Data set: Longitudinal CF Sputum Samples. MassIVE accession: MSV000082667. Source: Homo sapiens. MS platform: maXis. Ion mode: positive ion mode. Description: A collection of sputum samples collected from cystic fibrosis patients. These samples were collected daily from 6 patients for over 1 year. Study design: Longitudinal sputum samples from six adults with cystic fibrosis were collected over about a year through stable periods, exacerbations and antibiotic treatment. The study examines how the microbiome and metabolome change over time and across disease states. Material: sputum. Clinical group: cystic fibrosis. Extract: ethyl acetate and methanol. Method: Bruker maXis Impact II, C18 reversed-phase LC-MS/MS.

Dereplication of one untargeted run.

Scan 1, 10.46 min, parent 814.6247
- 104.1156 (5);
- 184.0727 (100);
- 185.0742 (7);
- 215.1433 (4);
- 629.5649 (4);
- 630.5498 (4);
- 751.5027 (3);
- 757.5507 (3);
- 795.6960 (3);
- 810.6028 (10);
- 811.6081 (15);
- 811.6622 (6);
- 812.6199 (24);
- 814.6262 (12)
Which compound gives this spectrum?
[M+H]+ of PC 38:2, C46H88NO8P (rule-based lipid annotation).
Assigned peaks: m/z 184.0727 C5H15NO4P+; m/z 215.1433 C15H19O+; m/z 814.6262 C46H89NO8P+ (precursor)

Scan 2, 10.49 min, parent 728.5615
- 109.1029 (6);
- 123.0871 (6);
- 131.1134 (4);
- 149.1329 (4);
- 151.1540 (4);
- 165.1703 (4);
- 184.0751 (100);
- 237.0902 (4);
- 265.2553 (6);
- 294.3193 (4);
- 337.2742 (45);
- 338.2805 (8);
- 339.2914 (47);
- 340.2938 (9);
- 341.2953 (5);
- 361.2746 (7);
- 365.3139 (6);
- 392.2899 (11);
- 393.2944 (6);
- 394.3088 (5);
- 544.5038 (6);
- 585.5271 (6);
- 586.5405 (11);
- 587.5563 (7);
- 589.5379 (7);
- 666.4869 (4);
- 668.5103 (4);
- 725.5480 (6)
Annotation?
Ion formula C41H79NO7P+; adduct and structure open. Likely class: Glycerophospholipids. Estimated probability 0.94.
Assigned peaks: m/z 149.1329 C11H17+; m/z 184.0751 C12H10NO+; m/z 237.0902 C16H13O2+; m/z 337.2742 C21H37O3+; m/z 361.2746 C23H37O3+; m/z 392.2899 C20H43NO4P+; m/z 585.5271 C39H69O3+; m/z 666.4869 C38H69NO6P+ loss of C3H10O

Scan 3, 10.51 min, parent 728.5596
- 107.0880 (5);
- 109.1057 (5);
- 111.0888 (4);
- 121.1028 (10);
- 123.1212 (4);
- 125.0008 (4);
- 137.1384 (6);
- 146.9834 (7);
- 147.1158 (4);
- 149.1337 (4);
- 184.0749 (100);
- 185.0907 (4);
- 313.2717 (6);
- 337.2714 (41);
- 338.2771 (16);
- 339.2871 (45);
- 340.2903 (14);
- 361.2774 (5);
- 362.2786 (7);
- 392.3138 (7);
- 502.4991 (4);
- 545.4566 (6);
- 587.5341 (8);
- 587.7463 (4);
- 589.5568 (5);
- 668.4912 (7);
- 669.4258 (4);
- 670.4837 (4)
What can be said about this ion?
Ion formula C41H79NO7P+; adduct and structure open. Likely class: Glycerophospholipids. Estimated probability 0.94.
Assigned peaks: m/z 146.9834 C4H4O4P+; m/z 184.0749 C12H10NO+; m/z 313.2717 C19H37O3+; m/z 337.2714 C21H37O3+; m/z 339.2871 C21H39O3+; m/z 362.2786 C19H41NO3P+; m/z 392.3138 C24H42NO3+; m/z 545.4566 C35H61O4+; m/z 587.5341 C39H71O3+; m/z 589.5568 C39H73O3+; m/z 670.4837 C37H69NO7P+ loss of C4H10

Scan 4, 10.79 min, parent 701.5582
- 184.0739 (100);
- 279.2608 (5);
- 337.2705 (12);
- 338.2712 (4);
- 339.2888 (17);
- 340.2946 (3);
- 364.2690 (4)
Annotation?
sphingomyelin; SM 34:2;O2; C39H77N2O6P; [M+H]+. Only the total of carbons and double bonds is known.

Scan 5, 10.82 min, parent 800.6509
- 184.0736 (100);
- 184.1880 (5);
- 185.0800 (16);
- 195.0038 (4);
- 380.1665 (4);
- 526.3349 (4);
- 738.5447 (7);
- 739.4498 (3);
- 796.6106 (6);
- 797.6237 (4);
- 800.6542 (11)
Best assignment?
Lipid: PC O-38:2 (C46H90NO7P, [M+H]+).
Assigned peaks: m/z 184.0736 C5H15NO4P+; m/z 800.6542 C46H91NO7P+ (precursor)

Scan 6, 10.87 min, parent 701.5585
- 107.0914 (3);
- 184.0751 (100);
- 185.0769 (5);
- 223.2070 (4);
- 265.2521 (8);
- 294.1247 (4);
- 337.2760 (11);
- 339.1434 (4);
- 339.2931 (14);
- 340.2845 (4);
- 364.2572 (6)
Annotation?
Ion C39H78N2O6P+, likely [M+H]+ of C39H77N2O6P; structure open. Likely class: Sphingolipids. Estimated probability 0.93.
Assigned peaks: m/z 184.0751 C12H10NO+; m/z 265.2521 C18H33O+; m/z 340.2845 C20H38NO3+

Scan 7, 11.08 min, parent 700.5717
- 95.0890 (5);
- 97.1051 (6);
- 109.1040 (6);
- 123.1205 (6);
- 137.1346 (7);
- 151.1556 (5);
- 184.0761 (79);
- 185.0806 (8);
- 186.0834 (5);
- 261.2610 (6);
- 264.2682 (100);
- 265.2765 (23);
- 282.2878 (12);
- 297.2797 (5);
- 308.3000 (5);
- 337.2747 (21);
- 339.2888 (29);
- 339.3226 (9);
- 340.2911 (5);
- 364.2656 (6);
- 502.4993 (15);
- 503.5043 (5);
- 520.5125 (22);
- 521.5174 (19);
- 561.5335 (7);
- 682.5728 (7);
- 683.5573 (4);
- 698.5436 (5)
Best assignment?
Level 3: HexCer 18:1;O2/16:0 | C40H77NO8 | [M+H]+. Double-bond positions are not determined.
Assigned peaks: m/z 264.2682 C18H34N+; m/z 297.2797 C19H37O2+; m/z 337.2747 C21H37O3+; m/z 339.2888 C21H39O3+; m/z 339.3226 C22H43O2+; m/z 364.2656 C18H38NO6+; m/z 502.4993 C34H64NO+

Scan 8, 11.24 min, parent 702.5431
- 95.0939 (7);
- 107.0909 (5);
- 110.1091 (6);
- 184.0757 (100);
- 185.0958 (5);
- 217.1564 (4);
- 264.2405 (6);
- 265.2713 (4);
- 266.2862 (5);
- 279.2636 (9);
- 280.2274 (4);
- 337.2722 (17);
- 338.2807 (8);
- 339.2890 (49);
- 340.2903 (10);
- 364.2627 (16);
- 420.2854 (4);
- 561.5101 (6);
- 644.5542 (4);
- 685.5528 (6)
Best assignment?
Ion formula C39H77NO7P+; adduct and structure open. Likely class: Glycerophospholipids. Estimated probability 0.96.
Assigned peaks: m/z 184.0757 C12H10NO+; m/z 185.0958 C13H13O+; m/z 280.2274 C17H30NO2+; m/z 337.2722 C21H37O3+; m/z 339.2890 C21H39O3+; m/z 420.2854 C21H43NO5P+

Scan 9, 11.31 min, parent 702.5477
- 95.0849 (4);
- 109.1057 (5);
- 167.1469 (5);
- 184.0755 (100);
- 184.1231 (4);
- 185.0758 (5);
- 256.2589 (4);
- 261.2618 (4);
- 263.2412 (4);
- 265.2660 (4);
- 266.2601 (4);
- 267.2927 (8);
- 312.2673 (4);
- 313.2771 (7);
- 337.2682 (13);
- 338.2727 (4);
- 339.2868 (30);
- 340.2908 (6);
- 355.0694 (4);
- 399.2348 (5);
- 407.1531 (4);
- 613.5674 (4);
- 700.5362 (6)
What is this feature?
Ion formula C39H77NO7P+; adduct and structure open. Estimated probability 0.96.
Assigned peaks: m/z 95.0849 C7H11+; m/z 184.0755 C12H10NO+; m/z 312.2673 C22H34N+; m/z 339.2868 C21H39O3+

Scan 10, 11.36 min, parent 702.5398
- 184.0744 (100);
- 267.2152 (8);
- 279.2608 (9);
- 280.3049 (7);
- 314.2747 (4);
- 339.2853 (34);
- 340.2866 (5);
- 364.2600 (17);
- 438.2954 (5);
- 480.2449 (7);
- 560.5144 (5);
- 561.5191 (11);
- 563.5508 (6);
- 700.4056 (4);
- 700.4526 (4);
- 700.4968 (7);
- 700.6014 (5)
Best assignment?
Ion formula C39H77NO7P+; adduct and structure open. Likely class: Glycerophospholipids. Estimated probability 0.97.
Assigned peaks: m/z 184.0744 C12H10NO+; m/z 438.2954 C21H45NO6P+; m/z 560.5144 C33H71NO3P+; m/z 561.5191 C37H69O3+

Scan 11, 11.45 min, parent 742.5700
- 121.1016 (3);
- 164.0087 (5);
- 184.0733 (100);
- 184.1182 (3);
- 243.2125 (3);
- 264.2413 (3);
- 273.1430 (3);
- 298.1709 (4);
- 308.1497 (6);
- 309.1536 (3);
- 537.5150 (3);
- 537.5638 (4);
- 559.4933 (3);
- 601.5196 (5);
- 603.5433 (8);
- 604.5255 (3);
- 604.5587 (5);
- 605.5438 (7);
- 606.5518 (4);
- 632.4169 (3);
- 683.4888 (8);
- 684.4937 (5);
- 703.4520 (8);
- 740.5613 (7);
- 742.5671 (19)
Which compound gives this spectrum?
[M+H]+ of PC O-34:3, C42H80NO7P (rule-based lipid annotation). Only the total of carbons and double bonds is known.
Assigned peaks: m/z 184.0733 C5H15NO4P+; m/z 601.5196 C39H69O4+; m/z 603.5433 C36H76O4P+; m/z 684.4937 C38H71NO7P+ loss of C4H10

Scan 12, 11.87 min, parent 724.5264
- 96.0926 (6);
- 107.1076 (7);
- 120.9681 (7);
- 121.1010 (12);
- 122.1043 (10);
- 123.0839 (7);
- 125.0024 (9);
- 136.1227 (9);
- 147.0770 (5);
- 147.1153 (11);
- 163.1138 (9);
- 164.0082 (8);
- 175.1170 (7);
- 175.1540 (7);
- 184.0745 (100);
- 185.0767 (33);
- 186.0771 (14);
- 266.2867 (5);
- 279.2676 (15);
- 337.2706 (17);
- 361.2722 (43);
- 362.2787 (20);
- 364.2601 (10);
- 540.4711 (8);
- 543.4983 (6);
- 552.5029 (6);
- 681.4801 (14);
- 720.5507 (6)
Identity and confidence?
Best ion formula, uncertain: C41H75NO7P+. Likely class: Glycerophospholipids. Estimated probability 0.75.
Assigned peaks: m/z 120.9681 C2H2O4P+; m/z 121.1010 C9H13+; m/z 147.1153 C11H15+; m/z 184.0745 C12H10NO+; m/z 279.2676 C19H35O+; m/z 337.2706 C21H37O3+; m/z 361.2722 C23H37O3+; m/z 362.2787 C19H41NO3P+; m/z 681.4801 C39H70O7P+ loss of C2H5N

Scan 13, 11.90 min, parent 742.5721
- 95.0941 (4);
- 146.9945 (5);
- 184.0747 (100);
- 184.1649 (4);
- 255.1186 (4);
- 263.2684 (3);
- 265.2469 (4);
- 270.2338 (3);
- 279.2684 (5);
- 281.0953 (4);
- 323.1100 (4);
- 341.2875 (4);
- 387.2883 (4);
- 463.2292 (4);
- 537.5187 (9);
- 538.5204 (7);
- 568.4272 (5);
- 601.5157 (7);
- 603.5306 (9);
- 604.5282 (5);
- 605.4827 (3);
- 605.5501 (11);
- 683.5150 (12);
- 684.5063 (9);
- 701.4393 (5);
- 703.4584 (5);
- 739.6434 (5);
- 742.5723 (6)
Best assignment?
[M+H]+ of PC O-34:3, C42H80NO7P (rule-based lipid annotation). Sum composition; the individual chains are not resolved.
Assigned peaks: m/z 184.0747 C12H10NO+; m/z 279.2684 C19H35O+; m/z 538.5204 C34H68NO3+; m/z 601.5157 C39H69O4+; m/z 603.5306 C39H71O4+; m/z 604.5282 C38H70NO4+; m/z 605.5501 C39H73O4+; m/z 742.5723 C42H81NO7P+ (precursor)

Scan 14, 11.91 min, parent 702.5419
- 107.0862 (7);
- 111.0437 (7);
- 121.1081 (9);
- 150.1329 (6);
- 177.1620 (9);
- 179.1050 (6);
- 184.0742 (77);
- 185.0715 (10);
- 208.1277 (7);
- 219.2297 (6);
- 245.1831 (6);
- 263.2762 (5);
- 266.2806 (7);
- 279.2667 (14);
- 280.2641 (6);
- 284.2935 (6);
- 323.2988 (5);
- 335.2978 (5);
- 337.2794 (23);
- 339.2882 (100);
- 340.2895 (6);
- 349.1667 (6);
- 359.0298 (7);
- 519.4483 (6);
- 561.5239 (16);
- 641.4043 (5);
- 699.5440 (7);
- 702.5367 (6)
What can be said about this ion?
Best ion formula, uncertain: C39H77NO7P+. Likely class: Glycerophospholipids. Estimated probability 0.83.
Assigned peaks: m/z 107.0862 C8H11+; m/z 111.0437 C6H7O2+; m/z 177.1620 C13H21+; m/z 179.1050 C11H15O2+; m/z 279.2667 C19H35O+; m/z 280.2641 C18H34NO+; m/z 284.2935 C18H38NO+; m/z 339.2882 C21H39O3+; m/z 561.5239 C37H69O3+; m/z 702.5367 C39H77NO7P+ (precursor)

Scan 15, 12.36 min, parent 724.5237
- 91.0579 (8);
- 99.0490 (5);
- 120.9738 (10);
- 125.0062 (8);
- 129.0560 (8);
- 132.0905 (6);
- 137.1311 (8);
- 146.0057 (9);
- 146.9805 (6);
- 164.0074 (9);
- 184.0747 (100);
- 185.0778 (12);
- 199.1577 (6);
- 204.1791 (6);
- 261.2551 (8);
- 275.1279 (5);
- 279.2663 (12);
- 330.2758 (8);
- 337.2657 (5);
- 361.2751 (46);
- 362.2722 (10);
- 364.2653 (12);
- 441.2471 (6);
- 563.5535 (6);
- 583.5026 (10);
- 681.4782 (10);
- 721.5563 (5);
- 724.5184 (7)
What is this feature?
Ion formula C41H75NO7P+; adduct and structure open. Estimated probability 0.95.
Assigned peaks: m/z 137.1311 C10H17+; m/z 184.0747 C12H10NO+; m/z 261.2551 C19H33+; m/z 275.1279 C16H19O4+; m/z 279.2663 C19H35O+; m/z 364.2653 C25H34NO+; m/z 681.4782 C39H70O7P+ loss of C2H5N; m/z 724.5184 C41H75NO7P+ (precursor)

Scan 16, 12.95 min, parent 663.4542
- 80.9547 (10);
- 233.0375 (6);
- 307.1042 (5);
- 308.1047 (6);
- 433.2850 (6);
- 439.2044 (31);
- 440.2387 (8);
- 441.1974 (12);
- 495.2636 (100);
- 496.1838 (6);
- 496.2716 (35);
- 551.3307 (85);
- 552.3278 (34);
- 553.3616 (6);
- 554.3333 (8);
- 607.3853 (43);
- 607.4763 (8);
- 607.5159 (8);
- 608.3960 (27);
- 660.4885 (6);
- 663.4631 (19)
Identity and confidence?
Formula C42H63O4P, ion [M+H]+. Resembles Tris(2,4-di-tert-butylphenyl)phosphate (c1c(C(C)(C)C)ccc(OP(=O)(Oc2ccc(C(C)(C)C)cc2C(C)(C)C)Oc2ccc(C(C)(C)C)cc2C(C)(C)C)c1C(C)(C)C) but not peak for peak; possibly an isomer.
Assigned peaks: m/z 439.2044 C26H32O4P+; m/z 495.2636 C30H40O4P+; m/z 551.3307 C34H48O4P+

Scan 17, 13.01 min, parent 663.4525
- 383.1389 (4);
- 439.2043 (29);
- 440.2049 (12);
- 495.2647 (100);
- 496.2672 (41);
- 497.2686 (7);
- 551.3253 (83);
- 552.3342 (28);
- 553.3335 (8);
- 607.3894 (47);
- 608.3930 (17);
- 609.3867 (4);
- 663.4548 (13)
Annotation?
Neutral formula C42H63O4P ([M+H]+); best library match Tris(2,4-di-tert-butylphenyl)phosphate, SMILES CC(C)(C)c1ccc(OP(=O)(Oc2ccc(C(C)(C)C)cc2C(C)(C)C)Oc2ccc(C(C)(C)C)cc2C(C)(C)C)c(C(C)(C)C)c1.
Assigned peaks: m/z 383.1389 C22H24O4P+; m/z 439.2043 C26H32O4P+; m/z 495.2647 C30H40O4P+; m/z 551.3253 C34H48O4P+; m/z 607.3894 C38H56O4P+ loss of C4H8; m/z 663.4548 C42H64O4P+ (precursor)

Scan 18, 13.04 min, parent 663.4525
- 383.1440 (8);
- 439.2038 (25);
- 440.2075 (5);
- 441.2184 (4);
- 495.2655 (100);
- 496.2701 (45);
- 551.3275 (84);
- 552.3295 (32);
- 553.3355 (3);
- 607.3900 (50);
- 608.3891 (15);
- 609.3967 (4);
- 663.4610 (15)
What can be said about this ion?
[M+H]+ of Tris(2,4-di-tert-butylphenyl)phosphate (C42H63O4P); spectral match. CC(C)(C)c1ccc(OP(=O)(Oc2ccc(C(C)(C)C)cc2C(C)(C)C)Oc2ccc(C(C)(C)C)cc2C(C)(C)C)c(C(C)(C)C)c1. Belongs to Organic phosphoric acids and derivatives.
Assigned peaks: m/z 439.2038 C26H32O4P+; m/z 495.2655 C30H40O4P+; m/z 551.3275 C34H48O4P+; m/z 607.3900 C38H56O4P+ loss of C4H8

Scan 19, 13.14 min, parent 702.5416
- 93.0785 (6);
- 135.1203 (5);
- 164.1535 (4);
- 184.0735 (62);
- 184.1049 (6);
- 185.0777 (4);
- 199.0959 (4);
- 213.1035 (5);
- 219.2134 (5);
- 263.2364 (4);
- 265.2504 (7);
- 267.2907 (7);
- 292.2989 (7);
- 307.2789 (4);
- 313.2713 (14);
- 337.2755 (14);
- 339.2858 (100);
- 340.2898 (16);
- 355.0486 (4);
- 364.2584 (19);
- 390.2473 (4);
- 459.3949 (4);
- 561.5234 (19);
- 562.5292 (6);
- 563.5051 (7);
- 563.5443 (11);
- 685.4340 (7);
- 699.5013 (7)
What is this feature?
Ion formula C39H77NO7P+; adduct and structure open. Estimated probability 1.00.
Assigned peaks: m/z 184.0735 C5H15NO4P+; m/z 199.0959 C10H15O4+; m/z 265.2504 C18H33O+; m/z 292.2989 C20H38N+; m/z 313.2713 C19H37O3+; m/z 339.2858 C21H39O3+; m/z 364.2584 C18H39NO4P+; m/z 561.5234 C37H69O3+; m/z 563.5051 C36H67O4+

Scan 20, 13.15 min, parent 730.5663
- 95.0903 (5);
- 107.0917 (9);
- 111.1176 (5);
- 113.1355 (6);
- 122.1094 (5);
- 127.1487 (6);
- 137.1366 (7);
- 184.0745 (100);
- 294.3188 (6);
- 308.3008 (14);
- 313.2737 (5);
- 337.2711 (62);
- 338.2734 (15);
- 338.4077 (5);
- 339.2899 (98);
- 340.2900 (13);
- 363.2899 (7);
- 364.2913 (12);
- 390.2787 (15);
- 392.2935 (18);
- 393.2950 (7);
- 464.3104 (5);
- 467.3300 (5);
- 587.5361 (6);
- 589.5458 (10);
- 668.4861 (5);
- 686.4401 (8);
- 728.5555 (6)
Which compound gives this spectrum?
Ion formula C41H81NO7P+; adduct and structure open. Likely class: Glycerophospholipids. Estimated probability 1.00.
Assigned peaks: m/z 111.1176 C8H15+; m/z 127.1487 C9H19+; m/z 184.0745 C12H10NO+; m/z 313.2737 C19H37O3+; m/z 337.2711 C21H37O3+; m/z 339.2899 C21H39O3+; m/z 363.2899 C23H39O3+; m/z 464.3104 C23H47NO6P+; m/z 587.5361 C39H71O3+
